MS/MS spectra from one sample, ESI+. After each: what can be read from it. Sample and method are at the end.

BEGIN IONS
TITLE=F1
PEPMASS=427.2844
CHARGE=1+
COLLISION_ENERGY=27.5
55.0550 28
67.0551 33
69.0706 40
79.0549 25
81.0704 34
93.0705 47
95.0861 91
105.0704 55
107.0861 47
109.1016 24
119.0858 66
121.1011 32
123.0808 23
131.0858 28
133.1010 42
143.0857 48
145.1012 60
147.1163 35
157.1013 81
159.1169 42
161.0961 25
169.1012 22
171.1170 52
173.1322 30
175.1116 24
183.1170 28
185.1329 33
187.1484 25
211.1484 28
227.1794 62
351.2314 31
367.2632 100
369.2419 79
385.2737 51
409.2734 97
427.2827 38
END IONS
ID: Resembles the [M+H-H2O]+ spectrum of 9-acetyl-17-hydroxy-10,14-dimethyl-20-oxahexacyclo[11.9.0.0<2,10>.0<4,9>.0<14, 19>.0<19,21>]docosane (CC(=O)C12CCCCC1CC1C3CC4OC45CC(O)CCC5(C)C3CCC12C, m/z 369.2788); the precursor differs by +C2H2O2. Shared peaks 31, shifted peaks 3. Ion formula C27H39O4+. The link is tentative.
Peaks: 427.2827 C27H39O4+ precursor; 409.2734 C27H37O3+; 367.2632 C25H35O2+; 227.1794 C17H23+; 211.1484 C16H19+; 187.1484 C14H19+; 185.1329 C14H17+; 183.1170 C14H15+; 173.1322 C13H17+; 171.1170 C13H15+; 169.1012 C13H13+; 159.1169 C12H15+; 157.1013 C12H13+; 147.1163 C11H15+; 145.1012 C11H13+; 143.0857 C11H11+; 133.1010 C10H13+; 131.0858 C10H11+; 121.1011 C9H13+; 119.0858 C9H11+; 109.1016 C8H13+; 107.0861 C8H11+; 105.0704 C8H9+; 95.0861 C7H11+; 93.0705 C7H9+; 81.0704 C6H9+; 79.0549 C6H7+; 67.0551 C5H7+

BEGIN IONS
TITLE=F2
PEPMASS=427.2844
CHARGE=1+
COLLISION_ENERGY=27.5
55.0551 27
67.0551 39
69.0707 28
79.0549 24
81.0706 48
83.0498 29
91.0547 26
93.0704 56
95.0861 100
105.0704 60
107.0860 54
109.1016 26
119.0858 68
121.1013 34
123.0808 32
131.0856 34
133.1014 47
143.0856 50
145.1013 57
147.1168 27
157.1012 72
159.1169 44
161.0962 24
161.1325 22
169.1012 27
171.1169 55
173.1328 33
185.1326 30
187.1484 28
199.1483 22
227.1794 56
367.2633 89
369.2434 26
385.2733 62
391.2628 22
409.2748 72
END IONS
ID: Composition C27H39O4+; not identified further.
Peaks: 409.2748 C27H37O3+; 391.2628 C27H35O2+; 385.2733 C25H37O3+; 369.2434 C24H33O3+; 367.2633 C25H35O2+; 227.1794 C17H23+; 199.1483 C15H19+; 187.1484 C14H19+; 185.1326 C14H17+; 173.1328 C13H17+; 171.1169 C13H15+; 169.1012 C13H13+; 161.1325 C12H17+; 161.0962 C11H13O+; 159.1169 C12H15+; 157.1012 C12H13+; 147.1168 C11H15+; 145.1013 C11H13+; 143.0856 C11H11+; 133.1014 C10H13+; 131.0856 C10H11+; 123.0808 C8H11O+; 121.1013 C9H13+; 119.0858 C9H11+; 109.1016 C8H13+; 107.0860 C8H11+; 105.0704 C8H9+; 95.0861 C7H11+; 93.0704 C7H9+; 91.0547 C7H7+; 83.0498 C5H7O+; 81.0706 C6H9+; 79.0549 C6H7+; 69.0707 C5H9+; 67.0551 C5H7+; 55.0551 C4H7+

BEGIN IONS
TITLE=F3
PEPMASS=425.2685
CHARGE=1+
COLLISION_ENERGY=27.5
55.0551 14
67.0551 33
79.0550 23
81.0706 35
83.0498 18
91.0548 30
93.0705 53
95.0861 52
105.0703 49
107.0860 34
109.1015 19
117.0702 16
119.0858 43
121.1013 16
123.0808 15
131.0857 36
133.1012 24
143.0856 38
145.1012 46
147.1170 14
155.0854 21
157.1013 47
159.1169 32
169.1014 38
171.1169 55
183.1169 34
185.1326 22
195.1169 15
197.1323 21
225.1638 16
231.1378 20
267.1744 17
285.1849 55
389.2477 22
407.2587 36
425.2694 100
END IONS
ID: Composition C27H37O4+; not identified further.
Peaks: 425.2694 C27H37O4+ precursor; 407.2587 C27H35O3+; 389.2477 C27H33O2+; 285.1849 C19H25O2+; 267.1744 C19H23O+; 231.1378 C15H19O2+; 225.1638 C17H21+; 197.1323 C15H17+; 195.1169 C15H15+; 185.1326 C14H17+; 183.1169 C14H15+; 171.1169 C13H15+; 169.1014 C13H13+; 159.1169 C12H15+; 157.1013 C12H13+; 155.0854 C12H11+; 147.1170 C11H15+; 145.1012 C11H13+; 143.0856 C11H11+; 133.1012 C10H13+; 131.0857 C10H11+; 123.0808 C8H11O+; 121.1013 C9H13+; 119.0858 C9H11+; 117.0702 C9H9+; 109.1015 C8H13+; 107.0860 C8H11+; 105.0703 C8H9+; 95.0861 C7H11+; 93.0705 C7H9+; 91.0548 C7H7+; 83.0498 C5H7O+; 81.0706 C6H9+; 79.0550 C6H7+; 67.0551 C5H7+; 55.0551 C4H7+

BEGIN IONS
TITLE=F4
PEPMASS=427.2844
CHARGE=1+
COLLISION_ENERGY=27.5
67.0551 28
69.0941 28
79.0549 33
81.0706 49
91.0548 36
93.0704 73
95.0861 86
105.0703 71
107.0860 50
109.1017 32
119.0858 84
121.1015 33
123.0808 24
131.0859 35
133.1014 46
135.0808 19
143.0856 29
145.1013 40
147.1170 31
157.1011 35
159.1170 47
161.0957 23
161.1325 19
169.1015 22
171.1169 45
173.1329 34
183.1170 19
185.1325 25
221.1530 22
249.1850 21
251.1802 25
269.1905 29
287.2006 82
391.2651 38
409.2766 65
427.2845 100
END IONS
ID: Composition C27H39O4+; not identified further.
Peaks: 427.2845 C27H39O4+ precursor; 391.2651 C27H35O2+; 287.2006 C19H27O2+; 269.1905 C19H25O+; 251.1802 C19H23+; 249.1850 C16H25O2+; 185.1325 C14H17+; 183.1170 C14H15+; 173.1329 C13H17+; 171.1169 C13H15+; 169.1015 C13H13+; 161.1325 C12H17+; 161.0957 C11H13O+; 159.1170 C12H15+; 157.1011 C12H13+; 147.1170 C11H15+; 145.1013 C11H13+; 143.0856 C11H11+; 135.0808 C9H11O+; 133.1014 C10H13+; 131.0859 C10H11+; 123.0808 C8H11O+; 121.1015 C9H13+; 119.0858 C9H11+; 109.1017 C8H13+; 107.0860 C8H11+; 105.0703 C8H9+; 95.0861 C7H11+; 93.0704 C7H9+; 91.0548 C7H7+; 81.0706 C6H9+; 79.0549 C6H7+; 67.0551 C5H7+

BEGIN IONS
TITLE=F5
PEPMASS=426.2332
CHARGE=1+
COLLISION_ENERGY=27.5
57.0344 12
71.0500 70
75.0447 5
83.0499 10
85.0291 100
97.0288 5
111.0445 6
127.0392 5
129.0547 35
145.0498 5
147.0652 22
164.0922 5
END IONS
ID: C18H36NO10+; most likely C18H32O10 as [M+NH4]+. No structure assigned. Class: Fatty Acyls.
Possible structures for C18H32O10 [M+NH4]+ (probability): CCC=CCCOC1OC(COC2OC(C)C(O)C(O)C2O)C(O)C(O)C1O: 0.17; something else: 0.83
Peaks: 164.0922 C6H14NO4+; 147.0652 C6H11O4+; 145.0498 C6H9O4+; 129.0547 C6H9O3+; 127.0392 C6H7O3+; 111.0445 C6H7O2+; 97.0288 C5H5O2+; 85.0291 C4H5O2+; 83.0499 C5H7O+; 75.0447 C3H7O2+; 71.0500 C4H7O+; 57.0344 C3H5O+

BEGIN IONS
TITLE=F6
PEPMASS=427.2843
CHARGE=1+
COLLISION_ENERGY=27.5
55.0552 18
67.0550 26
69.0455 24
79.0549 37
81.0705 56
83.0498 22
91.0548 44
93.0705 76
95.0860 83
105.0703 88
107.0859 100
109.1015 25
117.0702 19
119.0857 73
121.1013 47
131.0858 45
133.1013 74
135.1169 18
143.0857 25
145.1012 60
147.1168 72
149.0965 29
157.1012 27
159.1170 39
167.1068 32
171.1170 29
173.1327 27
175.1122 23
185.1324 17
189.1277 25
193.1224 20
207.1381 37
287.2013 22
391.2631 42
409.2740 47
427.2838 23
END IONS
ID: Composition C27H39O4+; not identified further.
Peaks: 427.2838 C27H39O4+ precursor; 409.2740 C27H37O3+; 391.2631 C27H35O2+; 287.2013 C19H27O2+; 207.1381 C13H19O2+; 193.1224 C12H17O2+; 189.1277 C13H17O+; 185.1324 C14H17+; 175.1122 C12H15O+; 173.1327 C13H17+; 171.1170 C13H15+; 167.1068 C10H15O2+; 159.1170 C12H15+; 157.1012 C12H13+; 149.0965 C10H13O+; 147.1168 C11H15+; 145.1012 C11H13+; 143.0857 C11H11+; 135.1169 C10H15+; 133.1013 C10H13+; 131.0858 C10H11+; 121.1013 C9H13+; 119.0857 C9H11+; 117.0702 C9H9+; 109.1015 C8H13+; 107.0859 C8H11+; 105.0703 C8H9+; 95.0860 C7H11+; 93.0705 C7H9+; 91.0548 C7H7+; 83.0498 C5H7O+; 81.0705 C6H9+; 79.0549 C6H7+; 67.0550 C5H7+; 55.0552 C4H7+

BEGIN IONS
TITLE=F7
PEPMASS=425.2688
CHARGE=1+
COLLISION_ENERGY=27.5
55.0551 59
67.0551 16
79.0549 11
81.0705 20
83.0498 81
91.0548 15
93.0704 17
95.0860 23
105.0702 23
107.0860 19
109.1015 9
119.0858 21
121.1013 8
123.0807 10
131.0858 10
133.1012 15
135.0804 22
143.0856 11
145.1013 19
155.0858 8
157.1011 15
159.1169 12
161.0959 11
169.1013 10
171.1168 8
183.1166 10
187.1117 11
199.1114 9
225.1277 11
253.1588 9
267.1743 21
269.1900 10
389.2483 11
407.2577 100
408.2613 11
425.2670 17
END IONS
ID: Composition C27H37O4+; not identified further.
Peaks: 425.2670 C27H37O4+ precursor; 407.2577 C27H35O3+; 389.2483 C27H33O2+; 269.1900 C19H25O+; 267.1743 C19H23O+; 253.1588 C18H21O+; 225.1277 C16H17O+; 199.1114 C14H15O+; 187.1117 C13H15O+; 183.1166 C14H15+; 171.1168 C13H15+; 169.1013 C13H13+; 161.0959 C11H13O+; 159.1169 C12H15+; 157.1011 C12H13+; 155.0858 C12H11+; 145.1013 C11H13+; 143.0856 C11H11+; 135.0804 C9H11O+; 133.1012 C10H13+; 131.0858 C10H11+; 123.0807 C8H11O+; 121.1013 C9H13+; 119.0858 C9H11+; 109.1015 C8H13+; 107.0860 C8H11+; 105.0702 C8H9+; 95.0860 C7H11+; 93.0704 C7H9+; 91.0548 C7H7+; 83.0498 C5H7O+; 81.0705 C6H9+; 79.0549 C6H7+; 67.0551 C5H7+; 55.0551 C4H7+

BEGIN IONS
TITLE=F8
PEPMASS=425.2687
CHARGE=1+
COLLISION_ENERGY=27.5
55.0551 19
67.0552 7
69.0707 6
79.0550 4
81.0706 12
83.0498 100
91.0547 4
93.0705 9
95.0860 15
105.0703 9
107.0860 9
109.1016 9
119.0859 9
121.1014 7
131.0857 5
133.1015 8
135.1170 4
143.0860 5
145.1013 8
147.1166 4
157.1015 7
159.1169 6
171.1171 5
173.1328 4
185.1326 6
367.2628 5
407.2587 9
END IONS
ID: Composition C27H37O4+; not identified further.
Peaks: 407.2587 C27H35O3+; 367.2628 C25H35O2+; 185.1326 C14H17+; 173.1328 C13H17+; 171.1171 C13H15+; 159.1169 C12H15+; 157.1015 C12H13+; 147.1166 C11H15+; 145.1013 C11H13+; 143.0860 C11H11+; 135.1170 C10H15+; 133.1015 C10H13+; 131.0857 C10H11+; 121.1014 C9H13+; 119.0859 C9H11+; 109.1016 C8H13+; 107.0860 C8H11+; 105.0703 C8H9+; 95.0860 C7H11+; 93.0705 C7H9+; 91.0547 C7H7+; 83.0498 C5H7O+; 81.0706 C6H9+; 79.0550 C6H7+; 69.0707 C5H9+; 67.0552 C5H7+; 55.0551 C4H7+

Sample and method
Study organism: Schisandra chinensis
Instrument: Q Exactive
Dataset: Reference metabolome of Schisandra chinensis, several tissues, redundant spectra removed
